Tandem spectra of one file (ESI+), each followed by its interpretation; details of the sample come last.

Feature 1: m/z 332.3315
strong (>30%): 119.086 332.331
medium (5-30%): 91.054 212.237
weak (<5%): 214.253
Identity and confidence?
Peaks explained: 212.237 C14H30N+, 119.086 C9H11+, 91.054 C7H7+. The ion is C23H42N+. Class: Benzene and substituted derivatives. Estimated probability 1.00. Observed at 10.0 min.

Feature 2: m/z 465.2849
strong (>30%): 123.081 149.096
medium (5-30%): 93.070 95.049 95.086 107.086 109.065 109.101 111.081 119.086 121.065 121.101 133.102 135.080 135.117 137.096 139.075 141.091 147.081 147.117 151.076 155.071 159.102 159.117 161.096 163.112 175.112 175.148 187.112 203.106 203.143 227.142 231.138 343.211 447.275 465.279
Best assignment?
Peaks explained: 151.076 C9H11O2+, 149.096 C10H13O+, 123.081 C8H11O+. The ion is C26H41O7+. Estimated probability 0.93. Observed at 10.1 min.

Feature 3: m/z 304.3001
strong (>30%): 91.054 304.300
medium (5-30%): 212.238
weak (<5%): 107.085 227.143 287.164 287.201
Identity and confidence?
Main product ions: 212.238 C14H30N+, 91.054 C7H7+. Benzododecinium, CCCCCCCCCCCC[N+](C)(C)Cc1ccccc1 or a close isomer (C21H38N, [M]+). Estimated probability 0.97. Observed at 9.9 min.
Ranked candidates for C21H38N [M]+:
0.97 Benzododecinium, CCCCCCCCCCCC[N+](C)(C)Cc1ccccc1
0.03 none of these

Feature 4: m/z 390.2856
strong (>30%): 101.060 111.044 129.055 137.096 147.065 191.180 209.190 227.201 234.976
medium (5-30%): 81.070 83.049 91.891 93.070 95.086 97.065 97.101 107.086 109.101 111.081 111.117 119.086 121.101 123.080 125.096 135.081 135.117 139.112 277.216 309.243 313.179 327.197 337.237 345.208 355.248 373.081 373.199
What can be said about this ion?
Assigned ions: 227.201 C14H27O2+, 111.044 C6H7O2+. Ion C20H40NO6+, likely [M+NH4]+ of C20H36O6; structure open. Estimated probability 0.99. Observed at 10.0 min.

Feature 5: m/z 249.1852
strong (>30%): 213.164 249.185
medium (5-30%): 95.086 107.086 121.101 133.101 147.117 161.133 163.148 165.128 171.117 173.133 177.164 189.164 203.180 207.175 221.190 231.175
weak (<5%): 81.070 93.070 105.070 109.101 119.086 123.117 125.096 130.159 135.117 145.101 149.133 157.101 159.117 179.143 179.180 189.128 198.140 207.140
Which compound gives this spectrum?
Fragment formulas: 231.175 C16H23O+, 213.164 C16H21+. The ion is C16H25O2+. Estimated probability 1.00. Observed at 9.8 min.

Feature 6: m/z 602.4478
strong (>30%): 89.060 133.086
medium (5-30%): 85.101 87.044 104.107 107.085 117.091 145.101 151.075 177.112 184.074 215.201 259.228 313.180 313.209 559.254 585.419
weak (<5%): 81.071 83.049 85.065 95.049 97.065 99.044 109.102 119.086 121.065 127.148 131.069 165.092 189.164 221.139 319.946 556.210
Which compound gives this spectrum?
Main product ions: 177.112 C8H17O4+, 133.086 C6H13O3+, 117.091 C6H13O2+, 89.060 C4H9O2+, 87.044 C4H7O2+, 85.101 C6H13+. The ion is C29H64NO11+. Class: Organooxygen compounds. Estimated probability 0.99. Observed at 9.8 min.

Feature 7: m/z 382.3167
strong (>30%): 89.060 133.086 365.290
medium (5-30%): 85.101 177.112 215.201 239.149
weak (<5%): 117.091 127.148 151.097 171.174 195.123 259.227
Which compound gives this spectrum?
Assigned ions: 365.290 C19H41O6+, 133.086 C6H13O3+, 89.060 C4H9O2+. Ion C19H44NO6+, likely [M+NH4]+ of C19H40O6; structure open. Class: Organooxygen compounds. Estimated probability 1.00. Observed at 9.9 min.
Ranked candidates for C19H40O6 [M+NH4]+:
0.30 3,6,9,12,15-Pentaoxatetracosan-1-ol, CCCCCCCCCOCCOCCOCCOCCOCCO
0.05 CC(C)CCCCCCOCCOCCOCCOCCOCCO
0.03 CCCCCC(C)CCOCCOCCOCCOCCOCCO
0.62 none of these

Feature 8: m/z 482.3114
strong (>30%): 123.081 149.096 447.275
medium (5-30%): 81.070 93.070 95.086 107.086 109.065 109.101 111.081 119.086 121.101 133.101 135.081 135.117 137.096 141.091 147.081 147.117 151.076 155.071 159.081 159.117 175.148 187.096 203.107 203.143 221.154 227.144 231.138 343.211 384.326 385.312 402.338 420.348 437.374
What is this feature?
The ion is C26H44NO7+. Another ion of the same compound would help confirm this. Estimated probability 0.90. Observed at 10.1 min.

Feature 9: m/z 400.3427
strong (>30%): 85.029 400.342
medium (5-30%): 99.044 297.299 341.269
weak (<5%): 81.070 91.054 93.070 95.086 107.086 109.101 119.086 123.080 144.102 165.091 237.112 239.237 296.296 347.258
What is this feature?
Main product ions: 341.269 C20H37O4+, 99.044 C5H7O2+, 85.029 C4H5O2+. Fragments are those of a acylcarnitine. Mass fits CAR 16:0, C23H45NO4, as [M+H]+. Observed at 10.0 min.

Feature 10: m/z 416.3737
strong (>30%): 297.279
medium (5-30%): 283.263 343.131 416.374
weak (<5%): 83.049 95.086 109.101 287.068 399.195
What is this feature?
Peaks explained: 297.279 C19H37O2+, 283.263 C18H35O2+. The ion is C24H50NO4+. Estimated probability 0.98. Observed at 10.2 min.

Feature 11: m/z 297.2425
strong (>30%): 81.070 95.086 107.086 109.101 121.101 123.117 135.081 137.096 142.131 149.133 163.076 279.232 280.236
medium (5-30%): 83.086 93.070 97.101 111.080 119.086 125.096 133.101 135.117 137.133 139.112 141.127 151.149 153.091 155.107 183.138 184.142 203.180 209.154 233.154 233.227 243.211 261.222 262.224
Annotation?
Fragments: 279.232 C18H31O2+, 109.101 C8H13+. The ion is C18H33O3+. Estimated probability 1.00. Observed at 10.2 min.

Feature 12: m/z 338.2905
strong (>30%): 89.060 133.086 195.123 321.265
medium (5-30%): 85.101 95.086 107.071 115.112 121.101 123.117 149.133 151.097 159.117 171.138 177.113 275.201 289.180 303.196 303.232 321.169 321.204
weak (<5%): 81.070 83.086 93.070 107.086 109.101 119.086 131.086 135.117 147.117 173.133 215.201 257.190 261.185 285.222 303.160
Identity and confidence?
Ion C17H40NO5+, likely [M+NH4]+ of C17H36O5; structure open. Class: Organooxygen compounds. Estimated probability 0.95. Observed at 9.9 min.
Ranked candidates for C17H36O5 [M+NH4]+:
0.34 2-[2-[2-(2-nonoxyethoxy)ethoxy]ethoxy]ethanol, CCCCCCCCCOCCOCCOCCOCCO
0.06 2-[2-[2-[2-(7-methyloctoxy)ethoxy]ethoxy]ethoxy]ethanol, CC(C)CCCCCCOCCOCCOCCOCCO
0.60 none of these

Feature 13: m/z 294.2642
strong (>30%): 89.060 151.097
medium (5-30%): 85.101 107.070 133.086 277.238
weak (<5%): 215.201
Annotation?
Assigned ions: 277.238 C15H33O4+, 151.097 C6H15O4+, 107.070 C4H11O3+, 85.101 C6H13+. Ion C15H36NO4+, likely [M+NH4]+ of C15H32O4; structure open. Class: Organooxygen compounds. Estimated probability 0.99. Observed at 9.9 min.
Ranked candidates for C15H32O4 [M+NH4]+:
0.45 2-[2-(2-nonoxyethoxy)ethoxy]ethanol, CCCCCCCCCOCCOCCOCCO
0.04 2-[2-[2-(7-methyloctoxy)ethoxy]ethoxy]ethanol, CC(C)CCCCCCOCCOCCOCCO
0.51 none of these

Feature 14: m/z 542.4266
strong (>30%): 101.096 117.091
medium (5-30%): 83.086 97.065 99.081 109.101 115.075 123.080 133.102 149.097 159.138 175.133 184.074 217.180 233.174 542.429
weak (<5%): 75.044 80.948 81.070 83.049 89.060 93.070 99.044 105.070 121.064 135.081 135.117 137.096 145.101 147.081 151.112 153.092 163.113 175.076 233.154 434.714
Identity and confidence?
Fragment formulas: 175.133 C9H19O3+, 159.138 C9H19O2+, 117.091 C6H13O2+, 101.096 C6H13O+. Ion C27H60NO9+, likely [M+NH4]+ of C27H56O9; structure open. Class: Organooxygen compounds. Estimated probability 0.94. Observed at 10.1 min.
Ranked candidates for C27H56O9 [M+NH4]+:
0.17 CCCOC(C)COC(C)COC(C)COC(C)COC(C)COC(C)COC(C)COC(C)CO
0.10 CC(O)COC(C)COC(C)COC(C)COC(C)COC(C)COC(C)COC(C)COC(C)C (in silico)
0.73 none of these

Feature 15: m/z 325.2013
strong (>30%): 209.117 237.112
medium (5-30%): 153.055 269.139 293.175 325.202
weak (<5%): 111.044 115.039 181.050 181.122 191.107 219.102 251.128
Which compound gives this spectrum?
Assigned ions: 293.175 C17H25O4+, 269.139 C14H21O5+, 237.112 C13H17O4+, 209.117 C12H17O3+, 181.050 C9H9O4+, 153.055 C8H9O3+. Best ion formula, uncertain: C18H29O5+. Estimated probability 0.84. Observed at 10.0 min.

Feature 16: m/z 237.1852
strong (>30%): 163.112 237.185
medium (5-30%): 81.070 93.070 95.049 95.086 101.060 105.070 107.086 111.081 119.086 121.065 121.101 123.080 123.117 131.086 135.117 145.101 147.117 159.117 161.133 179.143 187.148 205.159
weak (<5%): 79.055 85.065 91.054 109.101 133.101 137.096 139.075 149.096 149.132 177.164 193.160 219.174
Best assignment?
Fragments: 205.159 C14H21O+, 179.143 C12H19O+, 163.112 C11H15O+, 147.117 C11H15+, 121.101 C9H13+, 111.081 C7H11O+. Ion C15H25O2+, likely [M+H]+ of C15H24O2; structure open. Class: Prenol lipids. Estimated probability 0.95. Observed at 10.2 min.

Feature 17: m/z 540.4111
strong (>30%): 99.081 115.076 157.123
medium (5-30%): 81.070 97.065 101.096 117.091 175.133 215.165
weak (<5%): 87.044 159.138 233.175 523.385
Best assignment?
Peaks explained: 157.123 C9H17O2+, 117.091 C6H13O2+, 115.076 C6H11O2+, 99.081 C6H11O+. Ion C27H58NO9+, likely [M+NH4]+ of C27H54O9; structure open. Class: Organooxygen compounds. Estimated probability 0.97. Observed at 9.9 min.
Ranked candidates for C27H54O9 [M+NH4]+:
0.20 C=CCOCC(C)OCC(C)OCC(C)OCC(C)OCC(C)OCC(C)OCC(C)OCC(C)O (in silico)
0.80 none of these

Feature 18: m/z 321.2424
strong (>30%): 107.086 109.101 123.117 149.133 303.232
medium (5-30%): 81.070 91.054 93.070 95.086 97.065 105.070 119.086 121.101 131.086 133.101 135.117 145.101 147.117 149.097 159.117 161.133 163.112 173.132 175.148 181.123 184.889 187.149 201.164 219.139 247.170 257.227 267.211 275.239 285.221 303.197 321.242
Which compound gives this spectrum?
Peaks explained: 303.232 C20H31O2+, 149.133 C11H17+, 123.117 C9H15+, 121.101 C9H13+, 109.101 C8H13+, 107.086 C8H11+. Ion C20H33O3+, likely [M+H]+ of C20H32O3; structure open. Class: Prenol lipids. Estimated probability 0.84. Observed at 10.2 min.

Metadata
Source given for the study: Ocean Environmental Samples
Mass spectrometer: Q Exactive
This injection: method: Q Exactive
Study: 220420 EcoHABMBARI0421 EnvMetabOrbi
